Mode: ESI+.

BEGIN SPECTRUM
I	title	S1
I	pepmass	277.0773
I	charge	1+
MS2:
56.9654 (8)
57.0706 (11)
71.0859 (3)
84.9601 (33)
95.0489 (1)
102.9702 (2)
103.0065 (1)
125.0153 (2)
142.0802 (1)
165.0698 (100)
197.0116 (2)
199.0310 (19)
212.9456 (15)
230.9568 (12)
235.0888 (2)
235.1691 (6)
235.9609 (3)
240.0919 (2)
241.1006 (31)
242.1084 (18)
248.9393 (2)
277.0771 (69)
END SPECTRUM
Composition C19H14Cl+; not identified further. Class: Triphenyl compounds. tR 286 s.
Peak formulas, by exact mass: m/z 277.0771 precursor | m/z 242.1084 C19H14+• | m/z 241.1006 C19H13+ | m/z 199.0310 C13H8Cl+ | m/z 165.0698 C13H9+

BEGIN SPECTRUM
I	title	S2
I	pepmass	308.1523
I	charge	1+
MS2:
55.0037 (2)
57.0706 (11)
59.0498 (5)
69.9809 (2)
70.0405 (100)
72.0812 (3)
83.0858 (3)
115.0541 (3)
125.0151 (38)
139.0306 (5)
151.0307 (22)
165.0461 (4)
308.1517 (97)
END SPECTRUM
[M+H]+, C16H22ClN3O, n1(CC(O)(CCc2ccc(Cl)cc2)C(C)(C)C)cncn1, Tebuconazole [level 2]. Class: Benzenoids > Benzene and substituted derivatives. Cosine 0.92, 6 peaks. tR 299 s.
Peak formulas, by exact mass: m/z 308.1517 precursor | m/z 151.0307 C9H8Cl+ | m/z 139.0306 C8H8Cl+ (*CCc1ccc(Cl)cc1) | m/z 125.0151 C7H6Cl+ chlorobenzyl | m/z 115.0541 C9H7+ | m/z 83.0858 C6H11+ | m/z 59.0498 C3H7O+ | m/z 57.0706 C4H9+ (*C(C)(C)C)

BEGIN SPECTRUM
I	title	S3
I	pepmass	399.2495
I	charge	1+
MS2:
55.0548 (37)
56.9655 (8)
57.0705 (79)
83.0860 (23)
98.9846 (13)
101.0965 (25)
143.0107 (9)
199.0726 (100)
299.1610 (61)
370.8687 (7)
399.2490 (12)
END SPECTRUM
[M+H]+ of C18H39O7P: Tri(butoxyethyl)phosphate, CCCCOCCOP(=O)(OCCOCCCC)OCCOCCCC. Class: Organic phosphoric acids and derivatives. tR 401 s.
Peak formulas, by exact mass: m/z 399.2490 precursor | m/z 299.1610 C12H28O6P+ (*OP(=O)(OCCOCCCC)OCCOCCCC) | m/z 199.0726 C6H16O5P+ | m/z 143.0107 C2H8O5P+ | m/z 101.0965 C6H13O+ (*CCOCCCC) | m/z 98.9846 H4O4P+ | m/z 83.0860 C6H11+ | m/z 57.0705 C4H9+ (*CCCC) | m/z 55.0548 C4H7+
Ranked candidates for C18H39O7P [M+H]+: Tri(butoxyethyl)phosphate, CCCCOCCOP(=O)(OCCOCCCC)OCCOCCCC: 0.97 | other: 0.03

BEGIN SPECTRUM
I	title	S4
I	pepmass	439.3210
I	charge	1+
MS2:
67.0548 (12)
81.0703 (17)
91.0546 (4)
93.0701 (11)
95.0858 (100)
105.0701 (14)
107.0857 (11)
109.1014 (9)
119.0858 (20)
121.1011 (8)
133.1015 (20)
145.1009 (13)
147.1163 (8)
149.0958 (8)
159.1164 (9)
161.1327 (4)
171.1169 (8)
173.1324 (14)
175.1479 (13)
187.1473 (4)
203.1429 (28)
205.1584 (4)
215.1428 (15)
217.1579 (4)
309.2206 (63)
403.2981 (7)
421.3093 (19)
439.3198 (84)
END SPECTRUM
Composition C29H43O3+; not identified further. tR 431 s.
Peak formulas, by exact mass: m/z 439.3198 precursor | m/z 421.3093 C29H41O2+ | m/z 403.2981 C29H39O+ | m/z 309.2206 C22H29O+ | m/z 217.1579 C15H21O+ | m/z 215.1428 C15H19O+ | m/z 205.1584 C14H21O+ | m/z 203.1429 C14H19O+ | m/z 187.1473 C14H19+ | m/z 175.1479 C13H19+ | m/z 173.1324 C13H17+ | m/z 171.1169 C13H15+ | m/z 161.1327 C12H17+ | m/z 159.1164 C12H15+ | m/z 149.0958 C10H13O+ | m/z 147.1163 C11H15+ | m/z 145.1009 C11H13+ | m/z 133.1015 C10H13+ | m/z 121.1011 C9H13+ | m/z 119.0858 C9H11+ | m/z 109.1014 C8H13+ | m/z 107.0857 C8H11+ | m/z 105.0701 C8H9+ | m/z 95.0858 C7H11+ | m/z 93.0701 C7H9+ | m/z 91.0546 C7H7+ | m/z 81.0703 C6H9+ | m/z 67.0548 C5H7+

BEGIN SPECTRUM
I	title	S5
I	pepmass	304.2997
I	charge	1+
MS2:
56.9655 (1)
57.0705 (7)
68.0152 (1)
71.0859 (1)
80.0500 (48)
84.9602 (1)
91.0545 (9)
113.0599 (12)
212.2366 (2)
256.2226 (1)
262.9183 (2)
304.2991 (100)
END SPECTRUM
Cetylpyridinium, CCCCCCCCCCCCCCCC[n+]1ccccc1 or a close isomer (C21H38N, [M]+). Class: Pyridines and derivatives. tR 432 s.
Peak formulas, by exact mass: m/z 304.2991 precursor | m/z 212.2366 C14H30N+ | m/z 91.0545 C7H7+ | m/z 80.0500 C5H6N+ | m/z 57.0705 C4H9+
Ranked candidates for C21H38N [M]+: Cetylpyridinium, CCCCCCCCCCCCCCCC[n+]1ccccc1: 0.93 | other: 0.07

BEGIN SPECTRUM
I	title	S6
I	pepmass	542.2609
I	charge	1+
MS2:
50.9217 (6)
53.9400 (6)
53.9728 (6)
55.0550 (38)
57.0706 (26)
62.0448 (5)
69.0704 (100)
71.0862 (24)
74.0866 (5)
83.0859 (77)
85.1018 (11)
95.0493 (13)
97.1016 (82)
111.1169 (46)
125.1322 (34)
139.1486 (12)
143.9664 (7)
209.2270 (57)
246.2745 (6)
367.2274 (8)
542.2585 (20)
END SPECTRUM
Likely formula C27H40O6S2 ([M+NH4]+, ion C27H44NO6S2+). Another ion of the same compound would help confirm this. tR 498 s.
Peak formulas, by exact mass: m/z 542.2585 precursor | m/z 367.2274 C24H31O3+ | m/z 209.2270 C15H29+ | m/z 139.1486 C10H19+ | m/z 125.1322 C9H17+ | m/z 111.1169 C8H15+ | m/z 97.1016 C7H13+ | m/z 95.0493 C6H7O+ | m/z 85.1018 C6H13+ | m/z 83.0859 C6H11+ | m/z 71.0862 C5H11+ | m/z 69.0704 C5H9+ | m/z 57.0706 C4H9+ | m/z 55.0550 C4H7+

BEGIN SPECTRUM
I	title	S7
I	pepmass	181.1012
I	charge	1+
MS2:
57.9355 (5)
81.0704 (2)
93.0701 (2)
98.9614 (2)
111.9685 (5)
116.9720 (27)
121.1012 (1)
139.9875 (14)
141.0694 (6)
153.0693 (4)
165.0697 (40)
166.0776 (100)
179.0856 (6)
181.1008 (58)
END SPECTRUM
Composition C14H13+; not identified further. tR 505 s.
Peak formulas, by exact mass: m/z 181.1008 precursor | m/z 166.0776 C13H10+• | m/z 165.0697 C13H9+ | m/z 153.0693 C12H9+ | m/z 141.0694 C11H9+

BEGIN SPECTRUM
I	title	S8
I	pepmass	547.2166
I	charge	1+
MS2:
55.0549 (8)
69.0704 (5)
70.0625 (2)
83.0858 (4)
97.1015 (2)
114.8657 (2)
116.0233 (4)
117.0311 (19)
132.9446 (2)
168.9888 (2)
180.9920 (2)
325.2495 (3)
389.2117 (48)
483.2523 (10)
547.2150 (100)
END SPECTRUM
Likely formula C27H40O6S2 ([M+Na]+, ion C27H40NaO6S2+). tR 507 s.
Peak formulas, by exact mass: m/z 547.2150 precursor | m/z 483.2523 C27H40NaO4S+ | m/z 325.2495 C21H34NaO+ | m/z 117.0311 C6H6NaO+ | m/z 97.1015 C7H13+ | m/z 83.0858 C6H11+ | m/z 69.0704 C5H9+ | m/z 55.0549 C4H7+
Ranked candidates for C27H40O6S2 [M+Na]+: diphenyl pentadecane-1,1-disulfonate, CCCCCCCCCCCCCCC(S(=O)(=O)Oc1ccccc1)S(=O)(=O)Oc1ccccc1: 0.49 | other: 0.51

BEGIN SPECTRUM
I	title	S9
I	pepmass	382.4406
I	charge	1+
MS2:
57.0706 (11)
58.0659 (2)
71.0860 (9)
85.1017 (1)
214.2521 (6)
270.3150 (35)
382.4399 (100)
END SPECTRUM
Composition C26H56N+; not identified further. tR 510 s.
Peak formulas, by exact mass: m/z 382.4399 precursor | m/z 270.3150 C18H40N+ | m/z 214.2521 C14H32N+ | m/z 71.0860 C5H11+ | m/z 58.0659 C3H8N+ | m/z 57.0706 C4H9+

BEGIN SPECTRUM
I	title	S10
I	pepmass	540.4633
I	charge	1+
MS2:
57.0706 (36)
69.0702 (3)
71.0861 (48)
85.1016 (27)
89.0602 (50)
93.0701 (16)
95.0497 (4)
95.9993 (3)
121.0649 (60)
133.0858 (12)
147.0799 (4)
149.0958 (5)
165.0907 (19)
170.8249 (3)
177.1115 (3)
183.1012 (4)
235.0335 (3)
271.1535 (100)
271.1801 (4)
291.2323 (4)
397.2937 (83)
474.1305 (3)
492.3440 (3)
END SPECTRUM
Likely formula C32H58O5 ([M+NH4]+, ion C32H62NO5+). tR 565 s.
Peak formulas, by exact mass: m/z 397.2937 C23H41O5+ | m/z 291.2323 C19H31O2+ | m/z 271.1535 C14H23O5+ | m/z 183.1012 C10H15O3+ | m/z 165.0907 C10H13O2+ | m/z 149.0958 C10H13O+ | m/z 147.0799 C10H11O+ | m/z 121.0649 C8H9O+ | m/z 93.0701 C7H9+ | m/z 85.1016 C6H13+ | m/z 71.0861 C5H11+ | m/z 57.0706 C4H9+

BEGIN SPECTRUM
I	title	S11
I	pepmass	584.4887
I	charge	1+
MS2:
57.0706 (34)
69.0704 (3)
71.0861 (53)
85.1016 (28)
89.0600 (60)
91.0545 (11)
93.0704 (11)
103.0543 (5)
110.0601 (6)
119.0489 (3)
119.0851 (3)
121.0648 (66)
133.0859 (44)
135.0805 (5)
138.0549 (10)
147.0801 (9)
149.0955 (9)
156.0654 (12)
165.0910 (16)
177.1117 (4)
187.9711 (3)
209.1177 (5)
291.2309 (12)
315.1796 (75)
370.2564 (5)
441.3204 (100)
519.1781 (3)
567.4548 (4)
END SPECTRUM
Likely formula C34H62O6 ([M+NH4]+, ion C34H66NO6+). tR 565 s.
Peak formulas, by exact mass: m/z 441.3204 C25H45O6+ | m/z 315.1796 C16H27O6+ | m/z 291.2309 C19H31O2+ | m/z 209.1177 C12H17O3+ | m/z 165.0910 C10H13O2+ | m/z 156.0654 C7H10NO3+ | m/z 149.0955 C10H13O+ | m/z 147.0801 C10H11O+ | m/z 135.0805 C9H11O+ | m/z 121.0648 C8H9O+ | m/z 103.0543 C8H7+ | m/z 93.0704 C7H9+ | m/z 91.0545 C7H7+ | m/z 85.1016 C6H13+ | m/z 71.0861 C5H11+ | m/z 57.0706 C4H9+

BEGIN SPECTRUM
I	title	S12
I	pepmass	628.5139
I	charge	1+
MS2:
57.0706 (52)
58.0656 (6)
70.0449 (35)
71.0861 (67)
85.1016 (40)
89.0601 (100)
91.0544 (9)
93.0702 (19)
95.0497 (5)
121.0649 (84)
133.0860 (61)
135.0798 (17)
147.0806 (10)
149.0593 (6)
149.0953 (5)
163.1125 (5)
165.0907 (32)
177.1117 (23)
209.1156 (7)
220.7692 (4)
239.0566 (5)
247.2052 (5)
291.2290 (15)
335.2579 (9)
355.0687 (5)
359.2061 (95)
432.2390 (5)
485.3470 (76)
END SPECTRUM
Likely formula C36H66O7 ([M+NH4]+, ion C36H70NO7+). tR 571 s.
Peak formulas, by exact mass: m/z 485.3470 C27H49O7+ | m/z 359.2061 C18H31O7+ | m/z 335.2579 C21H35O3+ | m/z 247.2052 C17H27O+ | m/z 165.0907 C10H13O2+ | m/z 163.1125 C11H15O+ | m/z 149.0953 C10H13O+ | m/z 149.0593 C9H9O2+ | m/z 147.0806 C10H11O+ | m/z 135.0798 C9H11O+ | m/z 121.0649 C8H9O+ | m/z 95.0497 C6H7O+ | m/z 93.0702 C7H9+ | m/z 91.0544 C7H7+ | m/z 85.1016 C6H13+ | m/z 71.0861 C5H11+ | m/z 57.0706 C4H9+
Ranked candidates for C36H66O7 [M+NH4]+: CCCCCCCCCOCCOCCOCCOCCOCCOCCOc1ccc(CCCCCCCCC)cc1 (in silico): 0.09 | CCCCCCCCCCCCCCCCCCc1ccc(OCCOCCOCCOCCOCCOCCO)cc1: 0.07 | other: 0.84

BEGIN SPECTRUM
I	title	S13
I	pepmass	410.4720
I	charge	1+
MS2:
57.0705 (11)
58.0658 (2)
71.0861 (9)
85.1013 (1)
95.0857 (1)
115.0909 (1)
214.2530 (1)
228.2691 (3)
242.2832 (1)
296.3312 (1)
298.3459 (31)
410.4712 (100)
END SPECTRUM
Composition C28H60N+; not identified further. tR 572 s.
Peak formulas, by exact mass: m/z 410.4712 precursor | m/z 298.3459 C20H44N+ | m/z 228.2691 C15H34N+ | m/z 71.0861 C5H11+ | m/z 58.0658 C3H8N+ | m/z 57.0705 C4H9+

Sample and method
Mass spectrometer: Q Exactive Plus
Study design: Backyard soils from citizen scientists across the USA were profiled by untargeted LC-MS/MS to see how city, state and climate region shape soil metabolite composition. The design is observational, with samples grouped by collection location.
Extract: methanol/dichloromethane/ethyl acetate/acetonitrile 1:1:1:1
Setting: city: Ladera Ranch
State: CA
Material: backyard soil
Method: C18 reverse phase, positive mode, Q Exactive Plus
Project: Universtiy of Oklahoma USA soils 2019
